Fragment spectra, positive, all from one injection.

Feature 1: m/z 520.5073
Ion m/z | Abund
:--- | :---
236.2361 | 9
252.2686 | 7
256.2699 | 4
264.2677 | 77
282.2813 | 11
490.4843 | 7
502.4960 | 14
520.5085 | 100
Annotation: Composition C34H66NO2+; not identified further. Likely class: Sphingolipids. RT = 6.9 min.
Annotated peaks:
  m/z 252.2686 C17H34N+
  m/z 264.2677 C18H34N+
  m/z 282.2813 C18H36NO+
  m/z 502.4960 C34H64NO+ loss of H2O
  m/z 520.5085 C34H66NO2+ (precursor)

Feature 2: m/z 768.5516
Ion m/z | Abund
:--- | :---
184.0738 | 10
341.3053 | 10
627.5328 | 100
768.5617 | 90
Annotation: Composition C43H79NO8P+; not identified further. Likely class: Glycerophospholipids. RT = 7.1 min.
Annotated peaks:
  m/z 184.0738 C5H15NO4P+
  m/z 341.3053 C21H41O3+
  m/z 627.5328 C41H71O4+
  m/z 768.5617 C43H79NO8P+ (precursor)

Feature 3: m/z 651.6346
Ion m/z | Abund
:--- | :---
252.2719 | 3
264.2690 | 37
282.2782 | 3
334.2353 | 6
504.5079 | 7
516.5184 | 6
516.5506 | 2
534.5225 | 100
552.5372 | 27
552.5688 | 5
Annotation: [M+NH4]+ of Cer 41:2;O2, C41H79NO3. RT = 7.3 min.
Annotated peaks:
  m/z 264.2690 C18H34N+
  m/z 534.5225 C35H68NO2+
  m/z 552.5372 C35H70NO3+ loss of C6H13N
  m/z 552.5688 C36H74NO2+ loss of C5H9NO

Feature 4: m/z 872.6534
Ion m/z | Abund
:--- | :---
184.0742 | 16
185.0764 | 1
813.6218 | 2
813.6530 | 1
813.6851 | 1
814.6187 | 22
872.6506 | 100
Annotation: Lipid: PC O-44:8 (C52H90NO7P, [M+H]+). RT = 7.4 min.
Annotated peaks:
  m/z 184.0742 C5H15NO4P+
  m/z 813.6218 C50H86O6P+ loss of C2H5NO
  m/z 814.6187 C49H85NO6P+ loss of C3H6O
  m/z 872.6506 C52H91NO7P+ (precursor)

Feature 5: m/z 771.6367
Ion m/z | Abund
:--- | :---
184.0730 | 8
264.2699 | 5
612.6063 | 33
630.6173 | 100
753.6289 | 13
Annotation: Composition C44H88N2O6P+; not identified further. Likely class: Organic phosphoric acids and derivatives. RT = 7.8 min.
Annotated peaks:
  m/z 184.0730 C5H15NO4P+
  m/z 264.2699 C18H34N+
  m/z 630.6173 C42H80NO2+
  m/z 753.6289 C44H86N2O5P+ loss of H2O

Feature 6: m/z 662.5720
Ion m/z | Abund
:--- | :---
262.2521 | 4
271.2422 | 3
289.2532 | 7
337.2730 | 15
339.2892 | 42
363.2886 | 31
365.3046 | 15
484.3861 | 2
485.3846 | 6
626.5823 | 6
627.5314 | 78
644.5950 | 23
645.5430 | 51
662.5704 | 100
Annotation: Lipid: DG 38:4 (C41H72O5, [M+NH4]+). RT = 7.9 min.
Annotated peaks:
  m/z 262.2521 C18H32N+
  m/z 289.2532 C20H33O+
  m/z 337.2730 C21H37O3+
  m/z 339.2892 C21H39O3+
  m/z 363.2886 C23H39O3+
  m/z 365.3046 C23H41O3+
  m/z 645.5430 C41H73O5+ loss of NH3
  m/z 662.5704 C41H76NO5+ (precursor)

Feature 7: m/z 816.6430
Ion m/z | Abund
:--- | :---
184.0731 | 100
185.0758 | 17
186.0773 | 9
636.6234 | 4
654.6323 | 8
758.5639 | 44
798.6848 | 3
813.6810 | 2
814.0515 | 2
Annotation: phosphatidylcholine; PC 38:1; C46H90NO8P; [M+H]+. RT = 8.0 min.
Annotated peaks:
  m/z 184.0731 C5H15NO4P+

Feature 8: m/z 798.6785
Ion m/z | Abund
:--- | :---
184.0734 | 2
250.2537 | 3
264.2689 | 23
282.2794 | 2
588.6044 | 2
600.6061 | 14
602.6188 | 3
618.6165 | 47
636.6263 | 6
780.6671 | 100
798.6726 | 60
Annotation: C47H92NO8+ fits the precursor and fragments; [M+H]+ of C47H91NO8. Structure not assigned. RT = 8.2 min.
Annotated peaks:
  m/z 264.2689 C18H34N+
  m/z 600.6061 C41H78NO+
  m/z 618.6165 C41H80NO2+
  m/z 636.6263 C41H82NO3+

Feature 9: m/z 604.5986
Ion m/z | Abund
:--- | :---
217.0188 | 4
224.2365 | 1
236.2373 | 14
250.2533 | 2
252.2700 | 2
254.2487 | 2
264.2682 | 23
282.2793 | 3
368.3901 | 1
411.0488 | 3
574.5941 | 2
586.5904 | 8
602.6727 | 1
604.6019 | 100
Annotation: Composition C40H78NO2+; not identified further. Likely class: Sphingolipids. RT = 8.6 min.
Annotated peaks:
  m/z 224.2365 C15H30N+
  m/z 236.2373 C16H30N+
  m/z 250.2533 C17H32N+
  m/z 252.2700 C17H34N+
  m/z 254.2487 C16H32NO+
  m/z 264.2682 C18H34N+
  m/z 282.2793 C18H36NO+
  m/z 574.5941 C39H76NO+ loss of CH2O
  m/z 586.5904 C40H76NO+ loss of H2O
  m/z 604.6019 C40H78NO2+ (precursor)

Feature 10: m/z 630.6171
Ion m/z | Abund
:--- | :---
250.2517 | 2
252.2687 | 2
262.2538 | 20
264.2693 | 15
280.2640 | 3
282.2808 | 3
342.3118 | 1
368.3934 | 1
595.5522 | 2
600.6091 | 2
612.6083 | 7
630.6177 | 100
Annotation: Composition C42H80NO2+; not identified further. Likely class: Fatty Acyls. RT = 8.6 min.
Annotated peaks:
  m/z 252.2687 C17H34N+
  m/z 262.2538 C18H32N+
  m/z 264.2693 C18H34N+
  m/z 280.2640 C18H34NO+
  m/z 282.2808 C18H36NO+
  m/z 600.6091 C41H78NO+ loss of CH2O
  m/z 612.6083 C42H78NO+ loss of H2O
  m/z 630.6177 C42H80NO2+ (precursor)

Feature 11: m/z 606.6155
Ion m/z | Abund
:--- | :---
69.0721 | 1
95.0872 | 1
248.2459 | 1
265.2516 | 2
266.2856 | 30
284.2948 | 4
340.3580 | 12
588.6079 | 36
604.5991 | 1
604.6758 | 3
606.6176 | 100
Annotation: Composition C40H80NO2+; not identified further. Likely class: Sphingolipids. RT = 8.7 min.
Annotated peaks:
  m/z 265.2516 C18H33O+
  m/z 266.2856 C18H36N+
  m/z 284.2948 C18H38NO+
  m/z 340.3580 C22H46NO+
  m/z 588.6079 C40H78NO+ loss of H2O
  m/z 606.6176 C40H80NO2+ (precursor)

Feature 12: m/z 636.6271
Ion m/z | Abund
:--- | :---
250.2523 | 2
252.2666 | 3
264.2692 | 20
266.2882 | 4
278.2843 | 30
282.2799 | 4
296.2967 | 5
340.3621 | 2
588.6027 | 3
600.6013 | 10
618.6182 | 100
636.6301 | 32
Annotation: C41H82NO3+; most likely C41H81NO3 as [M+H]+. No structure assigned. Likely class: Sphingolipids. RT = 8.7 min.
Annotated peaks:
  m/z 264.2692 C18H34N+
  m/z 278.2843 C19H36N+
  m/z 282.2799 C18H36NO+
  m/z 296.2967 C19H38NO+
  m/z 618.6182 C41H80NO2+ loss of H2O
  m/z 636.6301 C41H82NO3+ (precursor)

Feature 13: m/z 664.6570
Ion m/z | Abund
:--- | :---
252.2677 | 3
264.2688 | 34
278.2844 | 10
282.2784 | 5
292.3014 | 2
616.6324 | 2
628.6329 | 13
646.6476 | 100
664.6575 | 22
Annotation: ceramide; Cer 18:1;O2/25:0; C43H85NO3; [M+H]+. RT = 9.1 min.
Annotated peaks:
  m/z 264.2688 C18H34N+
  m/z 278.2844 C19H36N+
  m/z 282.2784 C18H36NO+
  m/z 646.6476 C43H84NO2+ loss of H2O
  m/z 664.6575 C43H86NO3+ (precursor)

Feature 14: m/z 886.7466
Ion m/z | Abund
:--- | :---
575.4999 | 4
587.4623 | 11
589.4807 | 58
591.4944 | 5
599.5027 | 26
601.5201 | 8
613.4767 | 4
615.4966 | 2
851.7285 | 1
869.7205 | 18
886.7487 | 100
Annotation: Tentative composition C55H100NO7+. RT = 9.2 min.
Annotated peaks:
  m/z 589.4807 C37H65O5+
  m/z 599.5027 C39H67O4+
  m/z 601.5201 C39H69O4+
  m/z 869.7205 C55H97O7+ loss of NH3
  m/z 886.7487 C55H100NO7+ (precursor)

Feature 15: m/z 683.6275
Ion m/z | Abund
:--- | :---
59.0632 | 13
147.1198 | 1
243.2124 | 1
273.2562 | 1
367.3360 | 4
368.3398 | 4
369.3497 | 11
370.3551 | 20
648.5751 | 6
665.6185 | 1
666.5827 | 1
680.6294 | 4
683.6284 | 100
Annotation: Composition C41H83N2O5+; not identified further. This ion alone may not settle the call. RT = 9.3 min.
Annotated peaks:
  m/z 367.3360 C27H43+
  m/z 369.3497 C22H45N2O2+
  m/z 683.6284 C41H83N2O5+ (precursor)

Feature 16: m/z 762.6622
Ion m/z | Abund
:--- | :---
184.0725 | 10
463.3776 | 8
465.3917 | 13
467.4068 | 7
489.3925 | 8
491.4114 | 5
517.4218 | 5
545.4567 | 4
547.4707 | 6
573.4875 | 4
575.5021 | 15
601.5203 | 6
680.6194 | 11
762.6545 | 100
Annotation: Precursor ion composition C47H88NO6+; no structure assigned. RT = 9.4 min.
Annotated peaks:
  m/z 184.0725 C9H12O4+•
  m/z 463.3776 C29H51O4+
  m/z 465.3917 C29H53O4+
  m/z 489.3925 C31H53O4+
  m/z 491.4114 C31H55O4+
  m/z 545.4567 C35H61O4+
  m/z 547.4707 C35H63O4+
  m/z 573.4875 C37H65O4+
  m/z 575.5021 C37H67O4+
  m/z 601.5203 C39H69O4+
  m/z 680.6194 C42H82NO5+ loss of C5H6O
  m/z 762.6545 C47H88NO6+ (precursor)

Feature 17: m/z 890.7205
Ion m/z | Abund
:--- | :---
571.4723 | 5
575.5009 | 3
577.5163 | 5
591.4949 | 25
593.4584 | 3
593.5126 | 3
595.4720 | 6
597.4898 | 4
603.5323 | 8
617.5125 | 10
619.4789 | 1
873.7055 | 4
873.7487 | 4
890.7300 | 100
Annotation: Lipid: TG 54:9 (C57H92O6, [M+NH4]+). Sum composition; the individual chains are not resolved. RT = 9.6 min.
Annotated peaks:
  m/z 571.4723 C37H63O4+
  m/z 575.5009 C37H67O4+
  m/z 593.4584 C39H61O4+
  m/z 593.5126 C37H69O5+
  m/z 595.4720 C39H63O4+
  m/z 597.4898 C39H65O4+
  m/z 603.5323 C39H71O4+
  m/z 617.5125 C39H69O5+
  m/z 890.7300 C57H96NO6+ (precursor)

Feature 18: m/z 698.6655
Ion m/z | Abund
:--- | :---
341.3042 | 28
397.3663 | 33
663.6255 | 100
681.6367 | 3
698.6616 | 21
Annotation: [M+NH4]+ of DG 18:0_22:0, C43H84O5 (rule-based lipid annotation). RT = 9.6 min.
Annotated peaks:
  m/z 341.3042 C21H41O3+
  m/z 397.3663 C25H49O3+
  m/z 663.6255 C43H83O4+ loss of H2O + NH3
  m/z 698.6616 C43H88NO5+ (precursor)

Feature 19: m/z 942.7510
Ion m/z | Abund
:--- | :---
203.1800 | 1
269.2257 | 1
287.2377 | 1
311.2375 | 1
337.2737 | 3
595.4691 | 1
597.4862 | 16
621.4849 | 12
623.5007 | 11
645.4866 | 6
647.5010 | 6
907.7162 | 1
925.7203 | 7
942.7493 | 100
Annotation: Composition C61H100NO6+; not identified further. Likely class: Glycerolipids. RT = 9.8 min.
Annotated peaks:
  m/z 269.2257 C20H29+
  m/z 287.2377 C20H31O+
  m/z 311.2375 C22H31O+
  m/z 337.2737 C21H37O3+
  m/z 597.4862 C39H65O4+
  m/z 621.4849 C41H65O4+
  m/z 623.5007 C41H67O4+
  m/z 645.4866 C43H65O4+
  m/z 647.5010 C43H67O4+
  m/z 907.7162 C61H95O5+ loss of H2O + NH3
  m/z 942.7493 C61H100NO6+ (precursor)

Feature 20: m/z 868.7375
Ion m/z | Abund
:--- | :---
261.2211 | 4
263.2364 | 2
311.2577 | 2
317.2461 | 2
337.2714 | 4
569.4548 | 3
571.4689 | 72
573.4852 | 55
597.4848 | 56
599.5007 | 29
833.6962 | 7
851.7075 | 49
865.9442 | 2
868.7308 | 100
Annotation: The ion is best explained as C55H98NO6+. RT = 9.8 min.
Annotated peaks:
  m/z 261.2211 C18H29O+
  m/z 573.4852 C37H65O4+
  m/z 599.5007 C39H67O4+
  m/z 868.7308 C55H98NO6+ (precursor)

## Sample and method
Organism: Homo sapiens
Study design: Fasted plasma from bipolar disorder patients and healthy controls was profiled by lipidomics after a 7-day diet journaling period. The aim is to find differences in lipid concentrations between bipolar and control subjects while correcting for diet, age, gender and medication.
Material: fasted plasma
Method: positive mode QTOF
Clinical group: healthy control
Dataset: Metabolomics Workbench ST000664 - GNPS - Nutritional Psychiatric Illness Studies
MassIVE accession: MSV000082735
